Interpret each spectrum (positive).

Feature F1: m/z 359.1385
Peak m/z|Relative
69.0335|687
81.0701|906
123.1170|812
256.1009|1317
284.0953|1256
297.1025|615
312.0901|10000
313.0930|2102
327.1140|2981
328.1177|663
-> Likely formula C22H18N2O3 ([M+H]+, ion C22H19N2O3+). (p = 0.97). RT 1508 s.
Fragment ions: 69.0335 = C4H5O+; 81.0701 = C6H9+; 256.1009 = C18H12N2+•; 284.0953 = C19H12N2O+•; 297.1025 = C20H13N2O+ (loss of C2H6O2); 312.0901 = C20H12N2O2+•; 327.1140 = C21H15N2O2+ (loss of CH4O)

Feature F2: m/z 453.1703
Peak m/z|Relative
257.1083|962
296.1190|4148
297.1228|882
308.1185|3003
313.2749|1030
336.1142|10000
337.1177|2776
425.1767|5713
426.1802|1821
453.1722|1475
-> Likely formula C30H20N4O ([M+H]+, ion C30H21N4O+). (p = 0.93). RT 1290 s.
Fragment ions: 257.1083 = C18H13N2+ (loss of C12H8N2O); 296.1190 = C20H14N3+ (loss of C10H7NO); 308.1185 = C21H14N3+ (loss of C9H7NO); 336.1142 = C22H14N3O+ (loss of C8H7N); 425.1767 = C29H21N4+ (loss of CO); 453.1722 = precursor

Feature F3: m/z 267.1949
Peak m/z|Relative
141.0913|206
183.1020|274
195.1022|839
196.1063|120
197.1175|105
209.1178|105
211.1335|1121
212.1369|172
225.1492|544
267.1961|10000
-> The ion is C16H27O3+. Likely class: Pyrans. (p = 1.00). RT 1383 s.
Fragment ions: 141.0913 = C8H13O2+ (loss of C8H14O); 183.1020 = C10H15O3+ (loss of C6H12); 195.1022 = C11H15O3+ (loss of C5H12); 197.1175 = C11H17O3+ (loss of C5H10); 209.1178 = C12H17O3+ (loss of C4H10); 211.1335 = C12H19O3+ (loss of C4H8); 225.1492 = C13H21O3+ (loss of C3H6); 267.1961 = precursor

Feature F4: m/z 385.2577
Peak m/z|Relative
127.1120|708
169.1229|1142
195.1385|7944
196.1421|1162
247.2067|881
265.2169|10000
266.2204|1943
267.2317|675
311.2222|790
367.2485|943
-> Likely formula C21H36O6 ([M+H]+, ion C21H37O6+). (p = 0.97). RT 1464 s.
Fragment ions: 127.1120 = C8H15O+; 169.1229 = C10H17O2+; 195.1385 = C12H19O2+ (loss of C9H18O4); 247.2067 = C17H27O+ (loss of C4H10O5); 265.2169 = C17H29O2+ (loss of C4H8O4); 267.2317 = C17H31O2+ (loss of C4H6O4); 311.2222 = C18H31O4+ (loss of C3H6O2); 367.2485 = C21H35O5+ (loss of H2O)

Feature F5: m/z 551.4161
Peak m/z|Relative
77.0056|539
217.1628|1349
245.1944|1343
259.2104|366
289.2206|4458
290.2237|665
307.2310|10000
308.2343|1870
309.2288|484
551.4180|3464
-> Likely formula C30H62O4S2 ([M+H]+, ion C30H63O4S2+). (p = 0.91). RT 1757 s.
Fragment ions: 77.0056 = C2H5OS+; 217.1628 = C12H25OS+; 245.1944 = C14H29OS+; 289.2206 = C16H33O2S+; 307.2310 = C16H35O3S+; 551.4180 = precursor
Chance of each structure for C30H62O4S2 [M+H]+: CCCCCCCCCCCCS(=O)CCOCCOCCS(=O)CCCCCCCCCCCC (in silico) (19%); none of these (81%)

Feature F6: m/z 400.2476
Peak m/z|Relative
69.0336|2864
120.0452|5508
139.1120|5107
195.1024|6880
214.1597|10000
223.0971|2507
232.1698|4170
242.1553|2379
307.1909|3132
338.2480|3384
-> Tentative composition C24H34NO4+. (p = 0.83). RT 1743 s.
Fragment ions: 69.0336 = C4H5O+; 120.0452 = C7H6NO+; 139.1120 = C9H15O+; 195.1024 = C11H15O3+; 214.1597 = C15H20N+ (loss of C9H14O4); 223.0971 = C12H15O4+ (loss of C12H19N); 232.1698 = C15H22NO+ (loss of C9H12O3); 242.1553 = C16H20NO+ (loss of C8H14O3); 307.1909 = C18H27O4+ (loss of C6H7N); 338.2480 = C23H32NO+ (loss of CH2O3)

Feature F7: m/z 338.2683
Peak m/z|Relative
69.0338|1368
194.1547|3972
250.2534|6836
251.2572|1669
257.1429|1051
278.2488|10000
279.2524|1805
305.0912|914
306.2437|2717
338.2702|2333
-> Likely formula C20H35NO3 ([M+H]+, ion C20H36NO3+). (p = 0.92). RT 1513 s.
Fragment ions: 69.0338 = C4H5O+; 194.1547 = C12H20NO+ (loss of C8H16O2); 250.2534 = C17H32N+ (loss of C3H4O3); 278.2488 = C18H32NO+ (loss of C2H4O2); 306.2437 = C19H32NO2+ (loss of CH4O); 338.2702 = precursor

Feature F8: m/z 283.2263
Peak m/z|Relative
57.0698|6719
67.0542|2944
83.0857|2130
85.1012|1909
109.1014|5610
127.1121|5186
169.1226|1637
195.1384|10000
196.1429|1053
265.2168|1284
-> The ion is C17H31O3+. (p = 0.99). RT 1637 s.
Fragment ions: 57.0698 = C4H9+; 67.0542 = C5H7+; 83.0857 = C6H11+; 85.1012 = C6H13+ (loss of C11H18O3); 109.1014 = C8H13+ (loss of C9H18O3); 127.1121 = C8H15O+ (loss of C9H16O2); 169.1226 = C10H17O2+ (loss of C7H14O); 195.1384 = C12H19O2+ (loss of C5H12O); 265.2168 = C17H29O2+ (loss of H2O)

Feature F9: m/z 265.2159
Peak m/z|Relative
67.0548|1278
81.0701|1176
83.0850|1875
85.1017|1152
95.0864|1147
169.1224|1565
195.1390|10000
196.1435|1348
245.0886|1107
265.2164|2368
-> The ion is C17H29O2+. (p = 0.94). RT 1639 s.
Fragment ions: 67.0548 = C5H7+ (loss of C12H22O2); 81.0701 = C6H9+ (loss of C11H20O2); 83.0850 = C6H11+ (loss of C11H18O2); 85.1017 = C6H13+ (loss of C11H16O2); 95.0864 = C7H11+ (loss of C10H18O2); 169.1224 = C10H17O2+ (loss of C7H12); 195.1390 = C12H19O2+ (loss of C5H10); 265.2164 = precursor

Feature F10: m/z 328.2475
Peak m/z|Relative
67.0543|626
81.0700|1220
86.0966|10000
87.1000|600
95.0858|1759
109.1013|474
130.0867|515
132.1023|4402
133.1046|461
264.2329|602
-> Likely formula C18H33NO4 ([M+H]+, ion C18H34NO4+). Likely class: Carboxylic acids and derivatives. (p = 0.94). RT 1219 s.
Fragment ions: 67.0543 = C5H7+; 81.0700 = C6H9+; 86.0966 = C5H12N+; 95.0858 = C7H11+; 109.1013 = C8H13+; 130.0867 = C6H12NO2+ (loss of C12H22O2); 132.1023 = C6H14NO2+ (loss of C12H20O2); 264.2329 = C17H30NO+ (loss of CH2O2 + H2O)

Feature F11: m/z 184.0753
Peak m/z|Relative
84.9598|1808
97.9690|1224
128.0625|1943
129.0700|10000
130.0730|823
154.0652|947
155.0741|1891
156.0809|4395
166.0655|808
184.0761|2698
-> Likely formula C12H9NO ([M+H]+, ion C12H10NO+). (p = 0.94). RT 1206 s.
Fragment ions: 128.0625 = C10H8+•; 129.0700 = C10H9+ (loss of C2HNO); 154.0652 = C11H8N+ (loss of CH2O); 155.0741 = C11H9N+•; 156.0809 = C11H10N+ (loss of CO); 166.0655 = C12H8N+ (loss of H2O); 184.0761 = precursor

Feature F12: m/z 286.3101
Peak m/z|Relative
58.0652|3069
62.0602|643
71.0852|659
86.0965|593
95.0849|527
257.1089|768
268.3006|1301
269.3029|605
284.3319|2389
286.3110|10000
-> The ion is C18H40NO+. (p = 0.97). RT 1337 s.
Fragment ions: 58.0652 = C3H8N+; 62.0602 = C2H8NO+; 71.0852 = C5H11+; 86.0965 = C5H12N+; 95.0849 = C7H11+ (loss of C11H29NO); 268.3006 = C18H38N+ (loss of H2O); 286.3110 = precursor

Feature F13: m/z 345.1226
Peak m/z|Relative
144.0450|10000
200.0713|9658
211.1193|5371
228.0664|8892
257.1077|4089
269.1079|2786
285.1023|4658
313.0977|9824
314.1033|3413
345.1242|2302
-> The ion is C21H17N2O3+. Likely class: Indoles and derivatives. (p = 0.96). RT 1230 s.
Fragment ions: 144.0450 = C9H6NO+; 200.0713 = C12H10NO2+ (loss of C9H7NO); 228.0664 = C13H10NO3+ (loss of C8H7N); 257.1077 = C18H13N2+ (loss of C3H4O3); 269.1079 = C19H13N2+ (loss of C2H4O3); 285.1023 = C19H13N2O+ (loss of C2H4O2); 313.0977 = C20H13N2O2+ (loss of CH4O); 345.1242 = precursor

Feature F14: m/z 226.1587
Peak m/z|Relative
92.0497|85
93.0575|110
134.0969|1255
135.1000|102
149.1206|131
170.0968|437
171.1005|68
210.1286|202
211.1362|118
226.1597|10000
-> The ion is C16H20N+. Likely class: Benzene and substituted derivatives. (p = 1.00). RT 1582 s.
Fragment ions: 92.0497 = C6H6N+ (loss of C10H14); 134.0969 = C9H12N+ (loss of C7H8); 149.1206 = C10H15N+•; 170.0968 = C12H12N+ (loss of C4H8); 210.1286 = C15H16N+ (loss of CH4); 226.1597 = precursor

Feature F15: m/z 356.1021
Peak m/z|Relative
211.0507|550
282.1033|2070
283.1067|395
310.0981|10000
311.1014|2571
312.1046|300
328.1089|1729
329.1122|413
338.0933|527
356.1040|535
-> Likely formula C21H13N3O3 ([M+H]+, ion C21H14N3O3+). (p = 0.99). RT 1221 s.
Fragment ions: 211.0507 = C12H7N2O2+ (loss of C9H7NO); 282.1033 = C19H12N3+ (loss of C2H2O3); 310.0981 = C20H12N3O+ (loss of CH2O2); 328.1089 = C20H14N3O2+ (loss of CO); 338.0933 = C21H12N3O2+ (loss of H2O); 356.1040 = precursor
Chance of each structure for C21H13N3O3 [M+H]+: Pityriacitrin B, O=C(O)c1cc2c([nH]c3ccccc32)c(C(=O)c2c[nH]c3ccccc23)n1 (43%); O=C(O)c1cc2c([nH]c3ccccc32)c(=O)c(-c2c[nH]c3ccccc23)n1 (10%); none of these (47%)

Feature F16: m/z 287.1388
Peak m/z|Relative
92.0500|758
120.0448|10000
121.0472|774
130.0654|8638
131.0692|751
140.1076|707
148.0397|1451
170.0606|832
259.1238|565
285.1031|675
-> Likely formula C16H18N2O3 ([M+H]+, ion C16H19N2O3+). (p = 0.75). RT 1155 s.
Fragment ions: 92.0500 = C6H6N+ (loss of C10H13NO3); 120.0448 = C7H6NO+ (loss of C9H13NO2); 130.0654 = C9H8N+ (loss of C7H11NO3); 140.1076 = C8H14NO+ (loss of C8H5NO2); 148.0397 = C8H6NO2+ (loss of C8H13NO); 170.0606 = C11H8NO+ (loss of C5H11NO2)

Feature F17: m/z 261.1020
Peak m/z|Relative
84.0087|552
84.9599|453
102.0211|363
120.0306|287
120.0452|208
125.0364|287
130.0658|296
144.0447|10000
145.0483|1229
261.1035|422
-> Likely formula C17H12N2O ([M+H]+, ion C17H13N2O+). (p = 0.95). RT 1136 s.
Fragment ions: 144.0447 = C9H6NO+ (loss of C8H7N); 261.1035 = precursor

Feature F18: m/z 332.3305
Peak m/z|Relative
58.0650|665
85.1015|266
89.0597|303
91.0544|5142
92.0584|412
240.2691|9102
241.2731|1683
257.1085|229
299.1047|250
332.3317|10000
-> [M]+ of C23H42N: Benzyl-dimethyl-tetradecylammonium, CCCCCCCCCCCCCC[N+](C)(C)Cc1ccccc1, or an isomer much like it. Likely class: Benzene and substituted derivatives. (p = 0.94). RT 1355 s.
Fragment ions: 58.0650 = C3H8N+; 91.0544 = C7H7+; 240.2691 = C16H34N+ (loss of C7H8); 332.3317 = precursor
Chance of each structure for C23H42N [M]+: Benzyl-dimethyl-tetradecylammonium, CCCCCCCCCCCCCC[N+](C)(C)Cc1ccccc1 (94%); none of these (6%)

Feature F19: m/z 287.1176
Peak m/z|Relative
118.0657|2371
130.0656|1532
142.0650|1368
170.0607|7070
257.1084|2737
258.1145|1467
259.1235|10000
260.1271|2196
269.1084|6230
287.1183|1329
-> Likely formula C19H14N2O ([M+H]+, ion C19H15N2O+). (p = 0.93). RT 1133 s.
Fragment ions: 118.0657 = C8H8N+ (loss of C11H7NO); 130.0656 = C9H8N+ (loss of C10H7NO); 142.0650 = C10H8N+ (loss of C9H7NO); 170.0607 = C11H8NO+ (loss of C8H7N); 257.1084 = C18H13N2+ (loss of CH2O); 259.1235 = C18H15N2+ (loss of CO); 269.1084 = C19H13N2+ (loss of H2O); 287.1183 = precursor

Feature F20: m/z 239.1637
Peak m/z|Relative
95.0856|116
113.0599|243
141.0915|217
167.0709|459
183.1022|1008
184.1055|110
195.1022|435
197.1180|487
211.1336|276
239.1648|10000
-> Likely formula C14H22O3 ([M+H]+, ion C14H23O3+). Likely class: Pyrans. (p = 1.00). RT 1221 s.
Fragment ions: 95.0856 = C7H11+ (loss of C7H12O3); 113.0599 = C6H9O2+ (loss of C8H14O); 141.0915 = C8H13O2+ (loss of C6H10O); 167.0709 = C9H11O3+ (loss of C5H12); 183.1022 = C10H15O3+ (loss of C4H8); 195.1022 = C11H15O3+ (loss of C3H8); 197.1180 = C11H17O3+ (loss of C3H6); 211.1336 = C12H19O3+ (loss of C2H4); 239.1648 = precursor
Chance of each structure for C14H22O3 [M+H]+: 3-hexyl-4-hydroxy-6-propylpyran-2-one, CCCCCCc1c(O)cc(CCC)oc1=O (in silico) (9%); CCCCCc1cc(O)c(CCCC)c(=O)o1 (in silico) (5%); 3,5-dibutyl-4-hydroxy-6-methylpyran-2-one, CCCCc1c(C)oc(=O)c(CCCC)c1O (3%); none of these (83%)

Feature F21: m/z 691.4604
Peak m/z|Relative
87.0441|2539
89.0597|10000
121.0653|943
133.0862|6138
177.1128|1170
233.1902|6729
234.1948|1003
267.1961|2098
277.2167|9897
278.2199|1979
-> The ion is C36H67O12+. (p = 0.92). RT 1397 s.
Fragment ions: 87.0441 = C4H7O2+; 89.0597 = C4H9O2+; 121.0653 = C8H9O+; 133.0862 = C6H13O3+; 177.1128 = C8H17O4+; 233.1902 = C16H25O+; 267.1961 = C16H27O3+; 277.2167 = C18H29O2+

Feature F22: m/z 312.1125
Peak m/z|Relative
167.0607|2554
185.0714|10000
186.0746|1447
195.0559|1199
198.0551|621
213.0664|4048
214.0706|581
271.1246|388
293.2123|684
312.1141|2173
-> Likely formula C20H13N3O ([M+H]+, ion C20H14N3O+). (p = 0.95). RT 1268 s.
Fragment ions: 167.0607 = C11H7N2+ (loss of C9H7NO); 185.0714 = C11H9N2O+ (loss of C9H5N); 195.0559 = C12H7N2O+ (loss of C8H7N); 312.1141 = precursor
Chance of each structure for C20H13N3O [M+H]+: (1H-Indol-3-yl)(9H-pyrido[3,4-b]indol-1-yl)methanone, O=C(c1c[nH]c2ccccc12)c1nccc2c1[nH]c1ccccc12 (16%); Marinoquinoline F, O=C(c1c[nH]c2ccccc12)c1nc2ccccc2c2cc[nH]c12 (10%); none of these (74%)

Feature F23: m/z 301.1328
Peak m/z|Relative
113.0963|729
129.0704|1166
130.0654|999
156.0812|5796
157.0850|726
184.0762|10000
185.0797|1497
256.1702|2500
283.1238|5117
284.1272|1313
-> C20H17N2O+ fits the precursor and fragments; [M+H]+ of C20H16N2O. Structure not assigned. RT 1203 s.
Fragment ions: 129.0704 = C10H9+ (loss of C10H8N2O); 130.0654 = C9H8N+ (loss of C11H9NO); 156.0812 = C11H10N+ (loss of C9H7NO); 184.0762 = C12H10NO+ (loss of C8H7N); 283.1238 = C20H15N2+ (loss of H2O)

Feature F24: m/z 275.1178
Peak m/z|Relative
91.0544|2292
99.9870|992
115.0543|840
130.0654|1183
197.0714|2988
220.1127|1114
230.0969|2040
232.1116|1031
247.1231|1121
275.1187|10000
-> The ion is C18H15N2O+. (p = 0.99). RT 1212 s.
Fragment ions: 91.0544 = C7H7+ (loss of C11H8N2O); 115.0543 = C9H7+ (loss of C9H8N2O); 130.0654 = C9H8N+ (loss of C9H7NO); 197.0714 = C12H9N2O+ (loss of C6H6); 220.1127 = C16H14N+ (loss of C2HNO); 230.0969 = C17H12N+ (loss of CH3NO); 232.1116 = C17H14N+ (loss of HNCO); 247.1231 = C17H15N2+ (loss of CO); 275.1187 = precursor

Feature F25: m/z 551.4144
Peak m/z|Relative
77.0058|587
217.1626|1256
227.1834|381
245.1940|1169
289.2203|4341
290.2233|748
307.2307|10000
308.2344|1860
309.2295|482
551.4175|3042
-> Likely formula C30H62O4S2 ([M+H]+, ion C30H63O4S2+). (p = 0.91). RT 1724 s.
Fragment ions: 77.0058 = C2H5OS+; 217.1626 = C12H25OS+; 245.1940 = C14H29OS+; 289.2203 = C16H33O2S+; 307.2307 = C16H35O3S+; 551.4175 = precursor
Chance of each structure for C30H62O4S2 [M+H]+: CCCCCCCCCCCCS(=O)CCOCCOCCS(=O)CCCCCCCCCCCC (in silico) (19%); none of these (81%)

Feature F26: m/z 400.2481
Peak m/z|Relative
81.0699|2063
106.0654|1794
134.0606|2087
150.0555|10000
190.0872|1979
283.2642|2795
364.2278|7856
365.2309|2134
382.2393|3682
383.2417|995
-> Likely formula C24H33NO4 ([M+H]+, ion C24H34NO4+). (p = 0.84). RT 1280 s.
Fragment ions: 81.0699 = C6H9+; 106.0654 = C7H8N+; 134.0606 = C8H8NO+; 150.0555 = C8H8NO2+; 190.0872 = C11H12NO2+; 364.2278 = C24H30NO2+ (loss of 2 H2O); 382.2393 = C24H32NO3+ (loss of H2O)
Chance of each structure for C24H33NO4 [M+H]+: CC(=CCCC(C)=CCc1cc(C(=O)O)ccc1N)CCC=C(C)CCC(=O)O (in silico) (17%); none of these (83%)

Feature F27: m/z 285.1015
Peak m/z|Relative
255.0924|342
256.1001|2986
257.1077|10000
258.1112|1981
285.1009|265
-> Likely formula C19H12N2O ([M+H]+, ion C19H13N2O+). (p = 0.99). RT 1352 s.
Fragment ions: 256.1001 = C18H12N2+•; 257.1077 = C18H13N2+ (loss of CO); 285.1009 = precursor
Chance of each structure for C19H12N2O [M+H]+: FICZ, O=Cc1c2[nH]c3ccccc3c2cc2[nH]c3ccccc3c12 (21%); O=Cc1c2ccccc2n2ccc3c4ccccc4[nH]c3c12 (15%); 5,11-dihydroindolo[3,2-b]carbazole-1-carbaldehyde, O=Cc1cccc2[nH]c3cc4c(cc3c12)[nH]c1ccccc14 (8%); 5,7-dihydroindolo[2,3-b]carbazole-6-carbaldehyde, O=Cc1c2[nH]c3ccccc3c2cc2c1[nH]c1ccccc12 (6%); Oc1c2c3c(ccnc3c3ccccc13)-c1ccccc1N2 (in silico) (3%); none of these (47%)

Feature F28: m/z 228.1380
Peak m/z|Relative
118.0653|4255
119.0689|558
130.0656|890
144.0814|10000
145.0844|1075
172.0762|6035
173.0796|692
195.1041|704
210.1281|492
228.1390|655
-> The ion is C15H18NO+. Likely class: Indoles and derivatives. (p = 1.00). RT 1285 s.
Fragment ions: 118.0653 = C8H8N+ (loss of C7H10O); 130.0656 = C9H8N+ (loss of C6H10O); 144.0814 = C10H10N+ (loss of C5H8O); 172.0762 = C11H10NO+ (loss of C4H8); 210.1281 = C15H16N+ (loss of H2O); 228.1390 = precursor

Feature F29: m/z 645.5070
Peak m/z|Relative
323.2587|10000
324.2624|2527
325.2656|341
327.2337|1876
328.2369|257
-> The ion is C40H69O6+. Likely class: Pyrans. (p = 0.94). RT 1692 s.
Fragment ions: 323.2587 = C20H35O3+; 327.2337 = C22H31O2+

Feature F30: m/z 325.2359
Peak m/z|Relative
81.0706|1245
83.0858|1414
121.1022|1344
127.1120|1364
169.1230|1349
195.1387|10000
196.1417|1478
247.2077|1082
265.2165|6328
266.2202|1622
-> Likely formula C19H32O4 ([M+H]+, ion C19H33O4+). (p = 0.94). RT 1781 s.
Fragment ions: 81.0706 = C6H9+; 83.0858 = C6H11+; 121.1022 = C9H13+; 127.1120 = C8H15O+ (loss of C11H18O3); 169.1230 = C10H17O2+ (loss of C9H16O2); 195.1387 = C12H19O2+ (loss of C7H14O2); 265.2165 = C17H29O2+ (loss of C2H4O2)

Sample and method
Organism or sample type: Pseudomonas putida
Instrument: maXis
Preparation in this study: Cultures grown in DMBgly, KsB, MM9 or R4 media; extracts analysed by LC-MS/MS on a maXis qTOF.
Sample metadata: medium: DMBgly; strain: BW11M1
Title: Dataset Creation from GNPS Molcular Networking - Pseudomonas, streptomycetes, and Nocardia spp.
Keywords: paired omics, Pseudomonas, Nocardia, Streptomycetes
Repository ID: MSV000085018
